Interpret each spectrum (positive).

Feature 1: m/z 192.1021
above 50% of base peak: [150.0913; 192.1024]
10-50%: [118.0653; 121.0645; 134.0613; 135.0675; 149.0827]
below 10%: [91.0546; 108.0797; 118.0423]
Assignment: The ion is C11H14NO2+. (p = 1.00). Retention time: 2.7 min.
Peaks:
- 91.0546 C7H7+
- 118.0653 C8H8N+ (loss of C3H6O2)
- 121.0645 C8H9O+ (loss of C3H5NO)
- 135.0675 C8H9NO+•
- 149.0827 C9H11NO+•
- 150.0913 C9H12NO+ (loss of C2H2O)
- 192.1024 C11H14NO2+ precursor

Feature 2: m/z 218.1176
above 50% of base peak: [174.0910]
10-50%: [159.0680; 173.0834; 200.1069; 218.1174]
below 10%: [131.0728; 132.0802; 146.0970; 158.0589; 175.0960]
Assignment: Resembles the [M]+ spectrum of Pycnarrhine (COc1cc2c(cc1O)C=[N+](C)CC2, m/z 192.1019); the precursor differs by +C2H2. (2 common, 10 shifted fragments) That gives C13H16NO2+. The scaffold is a hypothesis. Retention time: 3.0 min.
Peaks:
- 132.0802 C9H10N+ (loss of C4H6O2)
- 146.0970 C10H12N+ (loss of C3H4O2)
- 159.0680 C10H9NO+•
- 173.0834 C11H11NO+•
- 174.0910 C11H12NO+ (loss of C2H4O)
- 218.1174 C13H16NO2+ precursor

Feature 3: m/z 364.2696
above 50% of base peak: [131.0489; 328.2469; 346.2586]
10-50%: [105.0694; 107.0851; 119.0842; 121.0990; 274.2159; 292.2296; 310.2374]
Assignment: Ion C18H38NO6+, likely [M+H]+ of C18H37NO6; structure open. (p = 0.95). Retention time: 3.1 min.
Peaks:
- 105.0694 C8H9+
- 107.0851 C8H11+
- 131.0489 C9H7O+
- 274.2159 C18H28NO+ (loss of H10O5)
- 310.2374 C18H32NO3+ (loss of 3 H2O)
- 346.2586 C18H36NO5+ (loss of H2O)
Chance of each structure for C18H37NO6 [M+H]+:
- OCCCC(O)CCCCCCCCC(O)C1NC(CO)C(O)C1O (0.22)
- OCCCC(O)C(O)CCCCCCCCC1NC(CO)C(O)C1O (0.03)
- OCCCCC(O)CCC(O)CCCCCC1NC(CO)C(O)C1O (in silico) (0.03)
- OCCCCC(O)CCCCCCCC(O)C1NC(CO)C(O)C1O (in silico) (0.03)
- none of these (0.69)

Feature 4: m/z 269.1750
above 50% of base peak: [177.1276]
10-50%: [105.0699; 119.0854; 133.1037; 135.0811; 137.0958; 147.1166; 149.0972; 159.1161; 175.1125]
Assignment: The ion is C15H25O4+. Class: Prenol lipids. (p = 0.99). Retention time: 3.1 min.
Peaks:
- 105.0699 C8H9+
- 119.0854 C9H11+
- 135.0811 C9H11O+
- 137.0958 C9H13O+
- 147.1166 C11H15+
- 159.1161 C12H15+
- 175.1125 C12H15O+ (loss of C3H10O3)
- 177.1276 C12H17O+ (loss of C3H8O3)

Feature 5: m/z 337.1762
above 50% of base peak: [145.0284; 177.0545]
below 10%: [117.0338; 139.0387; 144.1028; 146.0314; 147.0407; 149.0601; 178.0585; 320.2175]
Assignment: Ion C17H25N2O5+, likely [M+H]+ of C17H24N2O5; structure open. (p = 0.94). Retention time: 3.1 min.
Peaks:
- 117.0338 C8H5O+
- 145.0284 C9H5O2+
- 147.0407 C4H7N2O4+
- 149.0601 C9H9O2+
- 177.0545 C10H9O3+
Chance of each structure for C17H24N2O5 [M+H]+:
- COc1cc(C=CC(=O)NCCCNCCCC(=O)O)ccc1O (in silico) (0.21)
- none of these (0.79)

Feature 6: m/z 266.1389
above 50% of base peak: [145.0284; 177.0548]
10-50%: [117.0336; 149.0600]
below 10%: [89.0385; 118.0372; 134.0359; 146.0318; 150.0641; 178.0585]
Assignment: The ion is C14H20NO4+. Class: Cinnamic acids and derivatives. (p = 1.00). Retention time: 3.2 min.
Peaks:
- 117.0336 C8H5O+
- 145.0284 C9H5O2+
- 149.0600 C9H9O2+
- 177.0548 C10H9O3+ (loss of C4H11NO)

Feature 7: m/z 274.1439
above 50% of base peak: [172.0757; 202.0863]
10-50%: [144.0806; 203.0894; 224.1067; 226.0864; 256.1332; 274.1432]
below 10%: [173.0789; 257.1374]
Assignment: Ion C16H20NO3+, likely [M+H]+ of C16H19NO3; structure open. Class: Quinolines and derivatives. (p = 0.93). Retention time: 3.3 min.
Peaks:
- 144.0806 C10H10N+
- 172.0757 C11H10NO+
- 202.0863 C12H12NO2+ (loss of C4H8O)
- 224.1067 C15H14NO+ (loss of CH6O2)
- 226.0864 C14H12NO2+ (loss of C2H8O)
- 256.1332 C16H18NO2+ (loss of H2O)
- 274.1432 C16H20NO3+ precursor
Chance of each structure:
- COc1c(CC2OC2(C)C)c(=O)n(C)c2ccccc12 as [M+H]+ (0.14)
- Edulinine, COc1c(CC(O)C(C)(C)O)c(=O)n(C)c2ccccc12 as [M+H-H2O]+ (0.11)
- Orijanone, COc1c(CC(=O)C(C)C)c(=O)n(C)c2ccccc12 as [M+H]+ (0.11)
- COc1c2c(nc3c(C)cccc13)OC(C(C)(C)O)C2 as [M+H]+ (in silico) (0.06)
- none of these (0.58)

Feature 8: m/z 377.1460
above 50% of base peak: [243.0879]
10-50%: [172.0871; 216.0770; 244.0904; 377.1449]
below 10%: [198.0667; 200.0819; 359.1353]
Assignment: [M+H]+ of Riboflavin (C17H20N4O6); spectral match. Cc1cc2nc3c(=O)[nH]c(=O)nc-3n(CC(O)C(O)C(O)CO)c2cc1C A positional isomer or stereoisomer could give the same spectrum. Compound class: Organoheterocyclic compounds > Pteridines and derivatives. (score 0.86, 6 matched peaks). Retention time: 3.3 min.
Peaks:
- 172.0871 C10H10N3+
- 198.0667 C11H8N3O+
- 200.0819 C11H10N3O+
- 243.0879 C12H11N4O2+ (*n1c2nc(=O)[nH]c(=O)c-2nc2cc(C)c(C)cc21)
- 359.1353 C17H19N4O5+ (loss of H2O)
- 377.1449 C17H21N4O6+ precursor

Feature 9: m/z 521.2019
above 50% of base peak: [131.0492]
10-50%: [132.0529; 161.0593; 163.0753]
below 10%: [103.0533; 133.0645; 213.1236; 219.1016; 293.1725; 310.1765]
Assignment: The ion is C26H33O11+. (p = 1.00). Retention time: 3.3 min.
Peaks:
- 103.0533 C8H7+
- 131.0492 C9H7O+
- 133.0645 C9H9O+
- 161.0593 C10H9O2+
- 163.0753 C10H11O2+
- 219.1016 C13H15O3+

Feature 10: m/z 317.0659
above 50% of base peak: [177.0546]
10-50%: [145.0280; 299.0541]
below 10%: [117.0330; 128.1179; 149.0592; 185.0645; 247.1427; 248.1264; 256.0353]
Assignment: The ion is C16H13O7+. Class: Cinnamic acids and derivatives. (p = 0.95). Retention time: 3.3 min.
Peaks:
- 117.0330 C8H5O+
- 145.0280 C9H5O2+
- 149.0592 C9H9O2+
- 177.0546 C10H9O3+
- 299.0541 C16H11O6+ (loss of H2O)

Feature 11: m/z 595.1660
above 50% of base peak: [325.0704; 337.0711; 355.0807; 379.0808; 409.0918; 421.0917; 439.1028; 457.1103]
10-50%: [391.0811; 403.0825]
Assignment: C27H30O15, seen as [M+H]+. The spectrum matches Vicenin 2, O=c1cc(-c2ccc(O)cc2)oc2c(C3OC(CO)C(O)C(O)C3O)c(O)c(C3OC(CO)C(O)C(O)C3O)c(O)c12 (MSI level 2). The spectrum does not separate it from 5,7-dihydroxy-3-(4-hydroxyphenyl)-6,8-bis[3,4,5-trihydroxy-6-(hydroxymethyl)oxan-2-yl]chromen-4-one (O=c1c(-c2ccc(O)cc2)coc2c(C3OC(CO)C(O)C(O)C3O)c(O)c(C3OC(CO)C(O)C(O)C3O)c(O)c12). Compound class: Flavonoids. Retention time: 3.4 min.
Peaks:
- 325.0704 C18H13O6+
- 337.0711 C19H13O6+
- 355.0807 C19H15O7+

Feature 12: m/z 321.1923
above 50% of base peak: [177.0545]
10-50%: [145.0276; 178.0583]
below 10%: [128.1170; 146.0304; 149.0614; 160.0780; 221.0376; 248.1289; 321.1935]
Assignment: Ion C16H25N4O3+, likely [M+H]+ of C16H24N4O3; structure open. Class: Cinnamic acids and derivatives. (p = 0.96). Retention time: 3.4 min.
Peaks:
- 145.0276 C9H5O2+
- 177.0545 C10H9O3+
- 248.1289 C14H18NO3+ (loss of C2H7N3)
- 321.1935 C16H25N4O3+ precursor
Chance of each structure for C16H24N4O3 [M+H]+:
- CN=C(N)NCCCCNC(=O)C=Cc1ccc(O)c(OC)c1 (in silico) (0.20)
- none of these (0.80)

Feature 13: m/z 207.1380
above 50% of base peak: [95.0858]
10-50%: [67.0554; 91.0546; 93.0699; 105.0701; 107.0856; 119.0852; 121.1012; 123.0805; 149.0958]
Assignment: The ion is C13H19O2+. (p = 1.00). Retention time: 3.4 min.
Peaks:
- 91.0546 C7H7+
- 93.0699 C7H9+
- 95.0858 C7H11+
- 105.0701 C8H9+
- 107.0856 C8H11+
- 119.0852 C9H11+ (loss of C4H8O2)
- 121.1012 C9H13+ (loss of C4H6O2)
- 123.0805 C8H11O+ (loss of C5H8O)
- 149.0958 C10H13O+ (loss of C3H6O)

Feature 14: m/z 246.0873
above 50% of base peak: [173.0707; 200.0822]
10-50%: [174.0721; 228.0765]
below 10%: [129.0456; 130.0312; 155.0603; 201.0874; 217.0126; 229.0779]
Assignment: Ion C12H12N3O3+, likely [M+H]+ of C12H11N3O3; structure open. (p = 0.90). Retention time: 3.5 min.
Peaks:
- 129.0456 C8H5N2+
- 155.0603 C10H7N2+ (loss of C2H5NO3)
- 173.0707 C10H9N2O+ (loss of C2H3NO2)
- 200.0822 C11H10N3O+ (loss of CH2O2)
- 228.0765 C12H10N3O2+ (loss of H2O)

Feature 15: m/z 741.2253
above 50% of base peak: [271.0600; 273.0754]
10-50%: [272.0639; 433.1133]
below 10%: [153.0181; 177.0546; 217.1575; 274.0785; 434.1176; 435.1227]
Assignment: The ion is C33H41O19+. Class: Flavonoids. (p = 1.00). Retention time: 3.6 min.
Peaks:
- 153.0181 C7H5O4+
- 271.0600 C15H11O5+
- 273.0754 C15H13O5+
- 433.1133 C21H21O10+
Chance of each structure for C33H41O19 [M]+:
- Pelargonidin 3-robinobioside-5-glucoside, CC1OC(OCC2OC(Oc3cc4c(OC5OC(CO)C(O)C(O)C5O)cc(O)cc4[o+]c3-c3ccc(O)cc3)C(O)C(O)C2O)C(O)C(O)C1O (0.10)
- CC1OC(OCC2OC(Oc3cc4c(O)cc(OC5OC(CO)C(O)C(O)C5O)cc4[o+]c3-c3ccc(O)cc3)C(O)C(O)C2O)C(O)C(O)C1O (0.03)
- none of these (0.87)

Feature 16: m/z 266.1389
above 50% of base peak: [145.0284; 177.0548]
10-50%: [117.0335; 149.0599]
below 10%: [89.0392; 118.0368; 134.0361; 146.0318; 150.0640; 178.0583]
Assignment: The ion is C14H20NO4+. Class: Cinnamic acids and derivatives. (p = 1.00). Retention time: 3.6 min.
Peaks:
- 117.0335 C8H5O+
- 145.0284 C9H5O2+
- 149.0599 C9H9O2+
- 177.0548 C10H9O3+ (loss of C4H11NO)

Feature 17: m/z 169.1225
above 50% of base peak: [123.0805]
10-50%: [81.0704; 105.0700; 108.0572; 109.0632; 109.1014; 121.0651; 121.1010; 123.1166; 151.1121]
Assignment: The ion is C10H17O2+. Possibly formed in the source. (p = 1.00). Retention time: 3.6 min.
Peaks:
- 81.0704 C6H9+ (loss of C4H8O2)
- 105.0700 C8H9+ (loss of C2H8O2)
- 108.0572 C7H8O+•
- 109.1014 C8H13+ (loss of C2H4O2)
- 121.0651 C8H9O+ (loss of C2H8O)
- 121.1010 C9H13+ (loss of CH4O2)
- 123.0805 C8H11O+ (loss of C2H6O)
- 123.1166 C9H15+ (loss of CH2O2)
- 151.1121 C10H15O+ (loss of H2O)

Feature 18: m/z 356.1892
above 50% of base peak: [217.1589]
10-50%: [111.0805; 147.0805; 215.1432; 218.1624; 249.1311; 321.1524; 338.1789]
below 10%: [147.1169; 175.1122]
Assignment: The ion is C18H30NO4S+. (p = 0.93). Retention time: 3.6 min.
Peaks:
- 111.0805 C7H11O+
- 147.0805 C10H11O+
- 147.1169 C11H15+
- 175.1122 C12H15O+
- 215.1432 C15H19O+
- 217.1589 C15H21O+
- 249.1311 C15H21OS+
- 321.1524 C18H25O3S+ (loss of H2O + NH3)
- 338.1789 C18H28NO3S+ (loss of H2O)

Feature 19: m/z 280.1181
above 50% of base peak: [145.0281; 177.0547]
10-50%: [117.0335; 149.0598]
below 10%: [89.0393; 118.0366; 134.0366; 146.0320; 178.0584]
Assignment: The ion is C14H18NO5+. (p = 1.00). Retention time: 3.6 min.
Peaks:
- 117.0335 C8H5O+
- 145.0281 C9H5O2+
- 149.0598 C9H9O2+
- 177.0547 C10H9O3+

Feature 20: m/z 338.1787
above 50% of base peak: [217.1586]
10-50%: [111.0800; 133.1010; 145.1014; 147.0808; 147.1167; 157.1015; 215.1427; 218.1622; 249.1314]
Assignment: The ion is C18H28NO3S+. (p = 0.98). Retention time: 3.6 min.
Peaks:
- 111.0800 C7H11O+
- 133.1010 C10H13+
- 145.1014 C11H13+
- 147.0808 C10H11O+
- 147.1167 C11H15+
- 157.1015 C12H13+
- 215.1427 C15H19O+
- 217.1586 C15H21O+
- 249.1314 C15H21OS+ (loss of C3H7NO2)

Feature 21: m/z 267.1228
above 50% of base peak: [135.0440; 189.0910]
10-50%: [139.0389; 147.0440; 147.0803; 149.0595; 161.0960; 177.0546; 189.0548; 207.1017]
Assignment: The ion is C14H19O5+. Class: Coumarans. (p = 0.99). Retention time: 3.6 min.
Peaks:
- 135.0440 C8H7O2+
- 139.0389 C7H7O3+
- 147.0440 C9H7O2+
- 147.0803 C10H11O+
- 149.0595 C9H9O2+
- 161.0960 C11H13O+
- 177.0546 C10H9O3+ (loss of C4H10O2)
- 189.0548 C11H9O3+ (loss of C3H10O2)
- 189.0910 C12H13O2+ (loss of C2H6O3)
- 207.1017 C12H15O3+ (loss of C2H4O2)

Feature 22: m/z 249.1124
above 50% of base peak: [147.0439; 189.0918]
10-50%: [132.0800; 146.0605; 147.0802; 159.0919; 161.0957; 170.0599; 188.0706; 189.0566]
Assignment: The ion is C14H17O4+. (p = 0.98). Retention time: 3.6 min.
Peaks:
- 147.0439 C9H7O2+
- 147.0802 C10H11O+
- 161.0957 C11H13O+ (loss of C3H4O3)
- 189.0918 C12H13O2+ (loss of C2H4O2)

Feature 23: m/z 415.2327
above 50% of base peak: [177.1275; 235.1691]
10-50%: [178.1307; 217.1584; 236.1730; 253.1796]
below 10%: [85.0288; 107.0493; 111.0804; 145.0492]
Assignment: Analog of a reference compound (CC(=O)CCC1=C(C)C(OC2OC(CO)C(O)C(O)C2O)C(O)CC1(C)C); mass difference +26.0157, +C2H2. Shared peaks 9, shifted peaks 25. Likely C21H34O8, observed as [M+H]+. The link is tentative. Retention time: 3.7 min.
Peaks:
- 85.0288 C4H5O2+
- 111.0804 C7H11O+
- 177.1275 C12H17O+
- 217.1584 C15H21O+
- 235.1691 C15H23O2+
- 253.1796 C15H25O3+

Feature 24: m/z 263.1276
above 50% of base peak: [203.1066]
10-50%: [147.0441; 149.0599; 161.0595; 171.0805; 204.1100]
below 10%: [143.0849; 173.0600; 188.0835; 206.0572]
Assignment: The ion is C15H19O4+. (p = 1.00). Retention time: 3.7 min.
Peaks:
- 143.0849 C11H11+
- 147.0441 C9H7O2+
- 149.0599 C9H9O2+
- 161.0595 C10H9O2+
- 171.0805 C12H11O+ (loss of C3H8O3)
- 173.0600 C11H9O2+ (loss of C4H10O2)
- 203.1066 C13H15O2+ (loss of C2H4O2)

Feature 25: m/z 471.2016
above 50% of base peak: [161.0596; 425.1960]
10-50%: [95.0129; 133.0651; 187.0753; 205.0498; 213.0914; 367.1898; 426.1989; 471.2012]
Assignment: [M+H]+ of C26H30O8. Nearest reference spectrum Limonin, C12(C)C(=O)CC3C(C)(C)OC4CC(=O)OCC43C1CCC1(C)C(c3ccoc3)OC(=O)C3OC312; the fit is partial, so an isomer is as likely. (Prenol lipids). Retention time: 3.7 min.
Peaks:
- 95.0129 C5H3O2+
- 133.0651 C9H9O+
- 161.0596 C10H9O2+
- 187.0753 C12H11O2+
- 205.0498 C11H9O4+
- 213.0914 C14H13O2+
- 367.1898 C23H27O4+
- 425.1960 C25H29O6+ (loss of CH2O2)
- 471.2012 C26H31O8+ precursor

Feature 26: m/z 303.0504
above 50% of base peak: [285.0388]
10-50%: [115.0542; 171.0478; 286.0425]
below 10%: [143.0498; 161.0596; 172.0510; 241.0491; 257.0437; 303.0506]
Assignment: The ion is C15H11O7+. (p = 0.99). Retention time: 3.7 min.
Peaks:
- 115.0542 C9H7+
- 143.0498 C10H7O+
- 241.0491 C14H9O4+ (loss of CH2O3)
- 257.0437 C14H9O5+ (loss of CH2O2)
- 285.0388 C15H9O6+ (loss of H2O)
- 303.0506 C15H11O7+ precursor

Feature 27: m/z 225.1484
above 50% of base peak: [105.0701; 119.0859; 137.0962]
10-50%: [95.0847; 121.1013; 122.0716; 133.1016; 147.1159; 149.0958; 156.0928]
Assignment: Ion C13H21O3+, likely [M+H]+ of C13H20O3; structure open. (p = 0.91). Retention time: 3.8 min.
Peaks:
- 95.0847 C7H11+
- 105.0701 C8H9+
- 119.0859 C9H11+
- 121.1013 C9H13+
- 133.1016 C10H13+ (loss of C3H8O3)
- 137.0962 C9H13O+ (loss of C4H8O2)
- 147.1159 C11H15+ (loss of C2H6O3)
- 149.0958 C10H13O+ (loss of C3H8O2)
- 156.0928 C12H12+•

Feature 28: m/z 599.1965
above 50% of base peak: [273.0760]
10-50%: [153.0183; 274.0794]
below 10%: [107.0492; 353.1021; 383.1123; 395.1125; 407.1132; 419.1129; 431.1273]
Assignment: Ion C27H35O15+, likely [M+H]+ of C27H34O15; structure open. (p = 0.92). Retention time: 3.8 min.
Peaks:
- 107.0492 C7H7O+
- 153.0183 C7H5O4+
- 273.0760 C15H13O5+
- 419.1129 C24H19O7+

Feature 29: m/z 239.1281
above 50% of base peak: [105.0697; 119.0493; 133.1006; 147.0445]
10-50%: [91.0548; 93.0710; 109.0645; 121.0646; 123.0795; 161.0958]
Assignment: Ion C13H19O4+, likely [M+H]+ of C13H18O4; structure open. (p = 0.92). Retention time: 3.8 min.
Peaks:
- 91.0548 C7H7+
- 105.0697 C8H9+
- 109.0645 C7H9O+
- 119.0493 C8H7O+
- 121.0646 C8H9O+
- 123.0795 C8H11O+
- 133.1006 C10H13+
- 161.0958 C11H13O+ (loss of C2H6O3)

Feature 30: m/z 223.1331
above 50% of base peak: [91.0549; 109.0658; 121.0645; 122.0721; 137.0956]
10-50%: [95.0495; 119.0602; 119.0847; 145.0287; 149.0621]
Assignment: Ion C13H19O3+, likely [M+H]+ of C13H18O3; structure open. (p = 0.90). Retention time: 3.9 min.
Peaks:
- 91.0549 C7H7+
- 95.0495 C6H7O+
- 109.0658 C7H9O+
- 119.0847 C9H11+
- 121.0645 C8H9O+
- 122.0721 C8H10O+•
- 137.0956 C9H13O+ (loss of C4H6O2)

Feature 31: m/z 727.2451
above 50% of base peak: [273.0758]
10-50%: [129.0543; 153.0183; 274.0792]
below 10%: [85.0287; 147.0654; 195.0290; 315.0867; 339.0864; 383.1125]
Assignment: Level 3: related to the [M+H]+ ion of Theaflavanoside II, CC1OC(OC2C(Oc3cc(O)c4c(c3)OC(c3ccc(O)cc3)CC4=O)OC(COC3OCC(O)C(O)C3O)C(O)C2O)C(O)C(O)C1O, with +CH2 (+14.0157 Da). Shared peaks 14, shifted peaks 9. That gives C33H42O18 ([M+H]+). Probably one more CH2 (methylated form or homolog); the site is not known. Treat the relationship as a lead only. Retention time: 3.9 min.
Peaks:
- 85.0287 C4H5O2+
- 129.0543 C6H9O3+
- 147.0654 C6H11O4+
- 153.0183 C7H5O4+
- 195.0290 C9H7O5+
- 273.0758 C15H13O5+
- 315.0867 C17H15O6+
- 339.0864 C19H15O6+
- 383.1125 C21H19O7+

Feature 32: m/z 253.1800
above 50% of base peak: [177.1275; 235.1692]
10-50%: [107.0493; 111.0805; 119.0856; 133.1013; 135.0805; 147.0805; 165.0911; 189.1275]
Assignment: The ion is C15H25O3+. (p = 1.00). Retention time: 3.9 min.
Peaks:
- 107.0493 C7H7O+
- 111.0805 C7H11O+
- 119.0856 C9H11+
- 133.1013 C10H13+
- 135.0805 C9H11O+
- 165.0911 C10H13O2+ (loss of C5H12O)
- 177.1275 C12H17O+ (loss of C3H8O2)
- 189.1275 C13H17O+ (loss of C2H8O2)
- 235.1692 C15H23O2+ (loss of H2O)

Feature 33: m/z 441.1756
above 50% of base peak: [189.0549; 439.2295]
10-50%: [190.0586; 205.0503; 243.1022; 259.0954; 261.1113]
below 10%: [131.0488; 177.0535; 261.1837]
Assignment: Ion C21H29O10+, likely [M+H]+ of C21H28O10; structure open. (p = 0.98). Retention time: 4.1 min.
Peaks:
- 131.0488 C9H7O+
- 189.0549 C11H9O3+
- 205.0503 C11H9O4+
- 243.1022 C15H15O3+
- 261.1113 C15H17O4+

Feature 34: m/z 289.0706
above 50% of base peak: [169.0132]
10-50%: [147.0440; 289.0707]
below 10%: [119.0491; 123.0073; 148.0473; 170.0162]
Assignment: Ion C15H13O6+, likely [M+H]+ of C15H12O6; structure open. (p = 0.99). Retention time: 4.1 min.
Peaks:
- 119.0491 C8H7O+
- 147.0440 C9H7O2+
- 169.0132 C7H5O5+
- 289.0707 C15H13O6+ precursor

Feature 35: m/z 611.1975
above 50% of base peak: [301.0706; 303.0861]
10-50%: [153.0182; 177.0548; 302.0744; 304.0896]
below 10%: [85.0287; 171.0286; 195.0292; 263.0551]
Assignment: Level 3: C28H34O15 | [M+H]+ | Hesperidin or isomer | COc1ccc(C2CC(=O)c3c(O)cc(OC4OC(COC5OC(C)C(O)C(O)C5O)C(O)C(O)C4O)cc3O2)cc1O Alternative with the same formula: Neohesperidin (COc1ccc(C2CC(=O)c3c(O)cc(OC4OC(CO)C(O)C(O)C4OC4OC(C)C(O)C(O)C4O)cc3O2)cc1O). Class: Phenylpropanoids and polyketides > Flavonoids. Retention time: 4.1 min.
Peaks:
- 85.0287 C4H5O2+
- 153.0182 C7H5O4+
- 171.0286 C7H7O5+
- 177.0548 C10H9O3+
- 195.0292 C9H7O5+
- 263.0551 C13H11O6+
- 301.0706 C16H13O6+
- 303.0861 C16H15O6+

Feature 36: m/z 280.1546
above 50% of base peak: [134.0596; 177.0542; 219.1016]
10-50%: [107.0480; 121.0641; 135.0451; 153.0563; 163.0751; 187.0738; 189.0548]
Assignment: The ion is C15H22NO4+. (p = 0.99). Retention time: 4.2 min.
Peaks:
- 121.0641 C8H9O+
- 134.0596 C8H8NO+
- 163.0751 C10H11O2+
- 177.0542 C10H9O3+
- 219.1016 C13H15O3+ (loss of C2H7NO)

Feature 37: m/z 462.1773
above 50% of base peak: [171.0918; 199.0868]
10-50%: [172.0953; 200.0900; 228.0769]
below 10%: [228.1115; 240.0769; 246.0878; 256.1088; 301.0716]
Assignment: Ion C24H24N5O5+, likely [M+H]+ of C24H23N5O5; structure open. Class: Diazanaphthalenes. (p = 0.92). Retention time: 4.2 min.
Peaks:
- 171.0918 C11H11N2+
- 199.0868 C12H11N2O+
- 228.0769 C12H10N3O2+
- 240.0769 C13H10N3O2+
- 246.0878 C12H12N3O3+
- 301.0716 C17H9N4O2+
Chance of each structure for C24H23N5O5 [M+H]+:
- 3-hydroxyfumiquinazoline a, CC1NC2N(C1=O)c1ccccc1C2(O)CC1C(=O)NC(C)(O)c2nc3ccccc3c(=O)n21 (0.17)
- none of these (0.83)

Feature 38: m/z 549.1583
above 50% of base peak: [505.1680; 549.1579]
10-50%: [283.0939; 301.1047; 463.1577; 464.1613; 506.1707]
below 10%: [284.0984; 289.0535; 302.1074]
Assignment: Ion C24H30NaO13+, likely [M+Na]+ of C24H30O13; structure open. (p = 0.99). Retention time: 4.2 min.
Peaks:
- 283.0939 C15H16NaO4+
- 289.0535 C9H14NaO9+
- 301.1047 C15H18NaO5+
- 463.1577 C21H28NaO10+ (loss of C3H2O3)
- 505.1680 C23H30NaO11+ (loss of CO2)
- 549.1579 C24H30NaO13+ precursor

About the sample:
Source given for the study: food metagenome
Acquired on: maXis
Sample metadata: method: dilution 1x; extract: ethanol; material: mold of outer skin of polluted orange
Title: GFOP - Food - Plate16 fruit/veg
Tags: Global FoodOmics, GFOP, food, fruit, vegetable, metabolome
